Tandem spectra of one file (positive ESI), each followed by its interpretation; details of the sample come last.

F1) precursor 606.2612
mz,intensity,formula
74.060,144,C3H8NO+
84.044,78,C4H6NO+
86.096,61,C5H12N+
101.071,48,C4H9N2O+
102.055,158,C4H8NO2+
132.102,94,C6H14NO2+
140.070,137,C7H10NO2+
159.075,36,C6H11N2O3+
168.065,98,C8H10NO3+
181.061,111,C8H9N2O3+
185.092,110,C8H13N2O3+
197.127,108,C8H15N5O+•
199.071,89,C8H11N2O4+
203.103,705,C8H15N2O4+
204.105,64,
217.082,385,C8H13N2O5+
227.066,115,C9H11N2O5+
231.097,280,C9H15N2O5+
243.134,141,C11H19N2O4+
245.077,322,C9H13N2O6+
310.105,37,
328.114,59,C13H18N3O7+
346.125,180,C13H20N3O8+
376.171,184,C15H26N3O8+
475.166,234,C18H27N4O11+
476.170,42,
588.251,51,C24H38N5O12+ (H2O lost)
606.261,999,C24H40N5O13+ (precursor)
Result: Ion C24H40N5O13+, likely [M+H]+ of C24H39N5O13; structure open. Estimated probability 0.95. Retention time: 128 s.

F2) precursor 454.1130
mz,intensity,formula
104.026,59,C4H7ClN+
115.086,358,C5H11N2O+
140.003,22,
143.081,341,C6H11N2O2+
222.076,26,
240.042,21,
258.053,36,C11H13ClNO4+
276.019,69,C11H12Cl2NO3+
278.017,22,
286.048,33,
294.029,253,C11H14Cl2NO4+
295.033,28,
296.027,81,C8H11ClN3O7+
312.040,879,C11H16Cl2NO5+
313.043,100,
314.037,286,
322.024,68,C12H14Cl2NO5+
324.021,24,
365.067,64,C14H19Cl2N2O5+ (C3H7NO2 lost)
366.052,31,
367.062,23,
383.077,612,C14H21Cl2N2O6+ (C3H5NO lost)
384.080,87,
385.074,184,
436.103,153,C17H24Cl2N3O6+ (H2O lost)
437.106,28,
438.100,49,
454.114,999,C17H26Cl2N3O7+ (precursor)
Result: Ion C17H26Cl2N3O7+, likely [M+H]+ of C17H25Cl2N3O7; structure open. Estimated probability 0.99. Retention time: 136 s.
Ranked candidates for C17H25Cl2N3O7 [M+H]+: CC(N)C(=O)NC(C)C(=O)NC1C2C(=C(O)OC1(C)C(Cl)Cl)C(=O)CC(O)C2O (in silico), p=0.09; CC(N)C(=O)CC(NC1C2C(C(=O)CC(O)C2O)C(=O)OC1(C)C(Cl)Cl)C(N)=O, p=0.08; not listed, p=0.83

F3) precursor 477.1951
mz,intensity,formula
70.065,77,C4H8N+
110.071,38,C5H8N3+
138.052,97,C5H9NNaO2+
140.068,47,C5H11NNaO2+
235.068,88,
237.122,147,
251.082,365,
263.064,96,C10H12N2NaO5+
281.075,123,
291.145,69,C14H19N4O3+
378.128,205,C15H21N3NaO7+ (C5H9NO lost)
477.194,999,C20H30N4NaO8+ (precursor)
Result: Ion C20H30N4NaO8+, likely [M+Na]+ of C20H30N4O8; structure open. Estimated probability 0.97. Retention time: 176 s.
Ranked candidates for C20H30N4O8 [M+Na]+: CC(C)C(NC(=O)C1CCCN1C(=O)C(CCC(=O)O)NC(=O)C1CCC(=O)N1)C(=O)O (in silico), p=0.20; not listed, p=0.80

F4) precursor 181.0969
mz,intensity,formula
70.065,122,C4H8N+
84.044,50,C4H6NO+ (C5H7NO lost)
97.076,12,
98.060,20,C5H8NO+ (C4H5NO lost)
114.055,12,
125.071,329,C6H9N2O+ (C3H4O lost)
126.074,26,
127.122,9,
153.102,37,C8H13N2O+ (CO lost)
155.118,28,
181.097,999,C9H13N2O2+ (precursor)
Result: The ion is C9H13N2O2+. Estimated probability 1.00. Retention time: 177 s.

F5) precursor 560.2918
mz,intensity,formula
70.065,190,C4H8N+
86.096,96,C5H12N+
140.070,34,
168.065,31,
185.092,32,
203.102,354,C8H15N2O4+
204.106,30,
217.118,999,C9H17N2O4+
218.121,91,
231.097,216,C9H15N2O5+
232.100,24,
330.201,55,C15H28N3O5+
344.181,72,C15H26N3O6+
560.291,139,C24H42N5O10+ (precursor)
Result: Ion C24H42N5O10+, likely [M+H]+ of C24H41N5O10; structure open. Estimated probability 0.98. Retention time: 209 s.
Ranked candidates for C24H41N5O10 [M+H]+: CCC(C)C(NC(=O)C(CCC(=O)O)NC(=O)C(N)C(C)O)C(=O)N1CCCC1C(=O)NC(C(=O)O)C(C)O (in silico), p=0.12; CC(C)CC(NC(=O)C(CCC(=O)O)NC(=O)C(N)C(C)O)C(=O)N1CCCC1C(=O)NC(C(=O)O)C(C)O (in silico), p=0.07; not listed, p=0.81

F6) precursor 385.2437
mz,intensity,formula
70.065,374,C4H8N+
86.097,93,C5H12N+
110.072,41,
115.051,44,C4H7N2O2+
127.086,331,C6H11N2O+
155.082,155,C7H11N2O2+
169.134,46,C9H17N2O+
215.138,999,C10H19N2O3+
216.142,127,
229.157,43,
268.164,54,
272.159,197,C12H22N3O4+
314.035,35,
385.245,319,C18H33N4O5+ (precursor)
Result: Ion C18H33N4O5+, likely [M+H]+ of C18H32N4O5; structure open. Estimated probability 1.00. Retention time: 209 s.
Ranked candidates for C18H32N4O5 [M+H]+: CC(C)CC(N)C(=O)NCC(=O)N1CCCC1C(=O)NC(C(=O)O)C(C)C (in silico), p=0.11; CCC(C)C(N)C(=O)NCC(=O)N1CCCC1C(=O)NC(C(=O)O)C(C)C (in silico), p=0.09; not listed, p=0.80

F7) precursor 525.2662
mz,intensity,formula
70.065,248,C4H8N+
84.044,20,
86.096,100,C5H12N+
115.086,27,
116.070,21,
130.050,51,C5H8NO3+
147.076,285,C5H11N2O3+
213.123,40,C10H17N2O3+
226.118,32,
227.103,65,C10H15N2O4+
244.129,999,C10H18N3O4+
245.132,115,
357.212,21,
379.198,25,
525.266,157,C23H37N6O8+ (precursor)
Result: The ion is C23H37N6O8+. Class: Polypeptides. Estimated probability 0.94. Retention time: 229 s.

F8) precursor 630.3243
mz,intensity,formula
70.065,127,C4H8N+
84.081,40,
120.081,77,C8H10N+
129.102,169,C6H13N2O+
130.050,60,C5H8NO3+
147.076,380,C5H11N2O3+
148.079,23,
217.133,37,
222.123,62,C11H16N3O2+
227.103,108,C10H15N2O4+
240.134,159,C11H18N3O3+
241.136,31,
244.129,999,C10H18N3O4+
245.131,158,
304.166,40,C16H22N3O3+
309.193,36,
337.187,41,C16H25N4O4+
359.208,36,
369.192,110,C20H25N4O3+
370.195,24,
387.203,72,C20H27N4O4+
391.198,37,
630.324,775,C30H44N7O8+ (precursor)
Result: Ion C30H44N7O8+, likely [M+H]+ of C30H43N7O8; structure open. Estimated probability 0.98. Retention time: 230 s.
Ranked candidates for C30H43N7O8 [M+H]+: NCCCCC(NC(=O)C1CCC(=O)N1)C(=O)NC(Cc1ccccc1)C(=O)N1CCCC1C(=O)NC(CCC(N)=O)C(=O)O (in silico), p=0.23; not listed, p=0.77

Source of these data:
Source: Burkholderia
Acquired on: impact
This injection: strain: Burkholderia multivorans CF-1; time: 48 h; medium: LB; extract: solid-phase extraction
Title: Burkholderia trimethoprim LB
